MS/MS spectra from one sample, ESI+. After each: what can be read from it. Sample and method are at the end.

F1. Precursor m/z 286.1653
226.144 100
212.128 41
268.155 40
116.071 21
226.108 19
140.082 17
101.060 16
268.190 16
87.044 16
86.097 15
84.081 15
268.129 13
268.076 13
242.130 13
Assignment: The ion is C14H24NO5+. tR 41 s.
Peak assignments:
  84.081 C5H10N+
  86.097 C5H12N+
  87.044 C4H7O2+
  101.060 C5H9O2+
  116.071 C5H10NO2+
  212.128 C11H18NO3+
  226.108 C11H16NO4+
  226.144 C12H20NO3+
  268.155 C14H22NO4+

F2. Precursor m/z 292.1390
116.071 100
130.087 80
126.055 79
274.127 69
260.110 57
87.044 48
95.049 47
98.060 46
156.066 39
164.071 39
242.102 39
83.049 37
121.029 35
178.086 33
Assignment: The ion is C12H22NO7+. tR 59 s.
Peak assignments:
  83.049 C5H7O+
  87.044 C4H7O2+
  95.049 C6H7O+
  98.060 C5H8NO+
  116.071 C5H10NO2+
  121.029 C7H5O2+
  126.055 C6H8NO2+
  130.087 C6H12NO2+
  156.066 C7H10NO3+
  164.071 C9H10NO2+
  178.086 C10H12NO2+
  242.102 C11H16NO5+

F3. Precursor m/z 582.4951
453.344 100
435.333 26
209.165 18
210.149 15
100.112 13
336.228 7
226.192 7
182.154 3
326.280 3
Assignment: Unknown. tR 269 s.

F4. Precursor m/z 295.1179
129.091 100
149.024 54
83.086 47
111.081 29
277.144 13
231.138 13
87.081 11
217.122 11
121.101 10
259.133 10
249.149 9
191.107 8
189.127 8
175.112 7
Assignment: C15H19O6+; most likely C15H18O6 as [M+H]+. No structure assigned. tR 409 s.
Peak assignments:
  83.086 C6H11+
  87.081 C5H11O+
  111.081 C7H11O+
  121.101 C9H13+
  129.091 C7H13O2+
  149.024 C8H5O3+
  175.112 C12H15O+
  189.127 C13H17O+
  191.107 C12H15O2+
  217.122 C14H17O2+

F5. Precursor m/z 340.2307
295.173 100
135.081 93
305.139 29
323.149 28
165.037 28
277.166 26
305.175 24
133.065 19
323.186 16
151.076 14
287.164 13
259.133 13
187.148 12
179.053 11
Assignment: The ion is C19H34NO2S+. tR 413 s.
Peak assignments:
  133.065 C9H9O+
  135.081 C9H11O+
  151.076 C9H11O2+
  165.037 C9H9OS+
  179.053 C10H11OS+
  187.148 C14H19+
  295.173 C17H27O2S+

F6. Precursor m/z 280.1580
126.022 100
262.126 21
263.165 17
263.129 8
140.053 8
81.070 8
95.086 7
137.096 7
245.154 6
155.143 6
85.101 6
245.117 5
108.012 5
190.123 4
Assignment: The ion is C12H26NO4S+. Class: Fatty Acyls. tR 456 s.
Peak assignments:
  81.070 C6H9+
  85.101 C6H13+
  95.086 C7H11+
  108.012 C2H6NO2S+
  126.022 C2H8NO3S+
  137.096 C9H13O+
  140.053 C7H10NS+
  155.143 C10H19O+

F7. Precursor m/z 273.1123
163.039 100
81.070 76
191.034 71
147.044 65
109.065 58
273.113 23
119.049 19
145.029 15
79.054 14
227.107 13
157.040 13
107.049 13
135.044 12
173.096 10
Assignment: The ion is C16H17O4+. tR 477 s.
Peak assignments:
  79.054 C6H7+
  81.070 C6H9+
  107.049 C7H7O+
  109.065 C7H9O+
  119.049 C8H7O+
  135.044 C8H7O2+
  145.029 C9H5O2+
  147.044 C9H7O2+
  163.039 C9H7O3+
  173.096 C12H13O+
  191.034 C10H7O4+
  227.107 C15H15O2+
  273.113 C16H17O4+ (precursor)

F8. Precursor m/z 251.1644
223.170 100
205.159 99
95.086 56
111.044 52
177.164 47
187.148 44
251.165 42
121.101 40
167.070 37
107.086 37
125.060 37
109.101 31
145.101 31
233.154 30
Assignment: Level 3: related to the [M+H-H2O]+ ion of 9,9a-dihydroxy-3,4a,5-trimethyl-5,6,7,8,8a,9-hexahydro-4H-benzo[f][1]benzofuran-2-one, CC1=C2CC3(C)C(C)CCCC3C(O)C2(O)OC1=O, with +H2 (+2.0157 Da). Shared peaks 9, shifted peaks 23. That gives C15H23O3+. The link is tentative. tR 511 s.
Peak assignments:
  95.086 C7H11+
  107.086 C8H11+
  109.101 C8H13+
  111.044 C6H7O2+
  121.101 C9H13+
  145.101 C11H13+
  167.070 C9H11O3+
  177.164 C13H21+
  187.148 C14H19+
  205.159 C14H21O+
  223.170 C14H23O2+
  233.154 C15H21O2+
  251.165 C15H23O3+ (precursor)

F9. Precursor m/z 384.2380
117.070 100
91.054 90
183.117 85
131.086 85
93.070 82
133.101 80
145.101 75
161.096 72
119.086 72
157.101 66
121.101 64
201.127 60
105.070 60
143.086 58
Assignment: C20H30O6, [M+NH4]+: CC1CCC2(C)C(CC(O)C(O)C23CO3)C1(C)CCC1=CC(O)OC1=O or an isomer (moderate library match). The isomer CC1CCC2(C)C(CC(O)C(O)C23CO3)C1(C)CCC1=CC(=O)OC1O fits about as well. tR 524 s.
Peak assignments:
  91.054 C7H7+
  93.070 C7H9+
  105.070 C8H9+
  117.070 C9H9+
  119.086 C9H11+
  121.101 C9H13+
  131.086 C10H11+
  133.101 C10H13+
  143.086 C11H11+
  145.101 C11H13+
  157.101 C12H13+
  183.117 C14H15+

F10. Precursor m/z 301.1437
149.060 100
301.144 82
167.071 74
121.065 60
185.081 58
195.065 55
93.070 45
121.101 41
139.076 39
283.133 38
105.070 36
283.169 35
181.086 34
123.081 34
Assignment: The ion is C18H21O4+. tR 533 s.
Peak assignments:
  93.070 C7H9+
  105.070 C8H9+
  121.065 C8H9O+
  121.101 C9H13+
  123.081 C8H11O+
  139.076 C8H11O2+
  149.060 C9H9O2+
  167.071 C9H11O3+
  181.086 C10H13O3+
  185.081 C9H13O4+
  195.065 C10H11O4+
  283.133 C18H19O3+
  301.144 C18H21O4+ (precursor)

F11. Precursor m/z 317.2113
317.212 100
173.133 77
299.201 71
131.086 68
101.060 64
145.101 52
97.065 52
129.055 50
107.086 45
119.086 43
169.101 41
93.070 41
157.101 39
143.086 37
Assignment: Level 3: related to the [M+H-H2O]+ ion of Dehydroepiandrosterone, CC12CCC3C(CC=C4CC(O)CCC43C)C1CCC2=O, with +CH2O2 (+46.0055 Da). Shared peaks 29, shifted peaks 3. That gives C20H29O3+. The scaffold is a hypothesis. tR 580 s.
Peak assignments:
  93.070 C7H9+
  97.065 C6H9O+
  101.060 C5H9O2+
  107.086 C8H11+
  119.086 C9H11+
  131.086 C10H11+
  143.086 C11H11+
  145.101 C11H13+
  157.101 C12H13+
  169.101 C13H13+
  173.133 C13H17+
  299.201 C20H27O2+
  317.212 C20H29O3+ (precursor)

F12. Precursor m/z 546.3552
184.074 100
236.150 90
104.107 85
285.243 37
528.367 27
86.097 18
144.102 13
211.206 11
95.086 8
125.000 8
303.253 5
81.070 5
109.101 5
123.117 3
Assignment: Level 3: LPC 20:3 | C28H52NO7P | [M+H]+. tR 603 s.
Peak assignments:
  81.070 C6H9+
  86.097 C5H12N+
  95.086 C7H11+
  104.107 C5H14NO+
  109.101 C8H13+
  125.000 C2H6O4P+
  144.102 C7H14NO2+
  184.074 C5H15NO4P+
  211.206 C14H27O+
  285.243 C17H33O3+
  303.253 C17H35O4+

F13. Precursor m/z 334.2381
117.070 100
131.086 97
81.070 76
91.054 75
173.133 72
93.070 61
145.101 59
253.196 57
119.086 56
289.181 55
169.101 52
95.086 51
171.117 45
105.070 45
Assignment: The ion is C20H32NO3+. tR 614 s.
Peak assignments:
  81.070 C6H9+
  91.054 C7H7+
  93.070 C7H9+
  95.086 C7H11+
  105.070 C8H9+
  117.070 C9H9+
  119.086 C9H11+
  131.086 C10H11+
  145.101 C11H13+
  169.101 C13H13+
  171.117 C13H15+
  173.133 C13H17+
  253.196 C19H25+
  289.181 C18H25O3+

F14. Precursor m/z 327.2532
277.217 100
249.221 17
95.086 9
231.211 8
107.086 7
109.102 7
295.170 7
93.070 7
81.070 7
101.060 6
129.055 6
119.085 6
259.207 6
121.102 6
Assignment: The ion is C19H35O4+. tR 640 s.
Peak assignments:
  81.070 C6H9+
  93.070 C7H9+
  95.086 C7H11+
  101.060 C5H9O2+
  107.086 C8H11+
  109.102 C8H13+
  119.085 C9H11+
  121.102 C9H13+
  129.055 C6H9O3+
  231.211 C17H27+
  249.221 C17H29O+
  259.207 C18H27O+
  277.217 C18H29O2+

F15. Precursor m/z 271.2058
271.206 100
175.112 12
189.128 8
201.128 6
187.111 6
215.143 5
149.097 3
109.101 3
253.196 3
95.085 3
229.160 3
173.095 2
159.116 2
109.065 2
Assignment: The ion is C19H27O+. tR 652 s.
Peak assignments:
  95.085 C7H11+
  109.065 C7H9O+
  109.101 C8H13+
  149.097 C10H13O+
  159.116 C12H15+
  173.095 C12H13O+
  175.112 C12H15O+
  187.111 C13H15O+
  189.128 C13H17O+
  201.128 C14H17O+
  215.143 C15H19O+
  229.160 C16H21O+
  253.196 C19H25+
  271.206 C19H27O+ (precursor)

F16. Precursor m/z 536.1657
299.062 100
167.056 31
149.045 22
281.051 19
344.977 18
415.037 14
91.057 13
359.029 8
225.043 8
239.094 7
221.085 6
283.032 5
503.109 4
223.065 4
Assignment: Unknown. tR 687 s.

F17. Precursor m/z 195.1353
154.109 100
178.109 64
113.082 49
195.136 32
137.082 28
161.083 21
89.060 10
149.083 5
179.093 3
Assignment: The ion is C8H15N6+. tR 754 s.
Peak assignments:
  113.082 C4H9N4+
  137.082 C6H9N4+
  149.083 C7H9N4+
  154.109 C6H12N5+
  178.109 C8H12N5+
  195.136 C8H15N6+ (precursor)

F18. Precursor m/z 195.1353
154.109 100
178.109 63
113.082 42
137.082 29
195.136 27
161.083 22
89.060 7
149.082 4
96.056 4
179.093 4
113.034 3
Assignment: The ion is C8H15N6+. tR 777 s.
Peak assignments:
  96.056 C4H6N3+
  113.082 C4H9N4+
  137.082 C6H9N4+
  149.082 C7H9N4+
  154.109 C6H12N5+
  178.109 C8H12N5+
  195.136 C8H15N6+ (precursor)

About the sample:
Source given for the study: Ocean Environmental Samples
MS platform: Q Exactive
Study design: Environmental ocean samples from the California Current Ecosystem P2107 cruise were analysed by untargeted LC-MS as part of a colimitation study. Runs include field samples, blanks, pooled QC and domoic acid-related standards.
Method: Q Exactive
Data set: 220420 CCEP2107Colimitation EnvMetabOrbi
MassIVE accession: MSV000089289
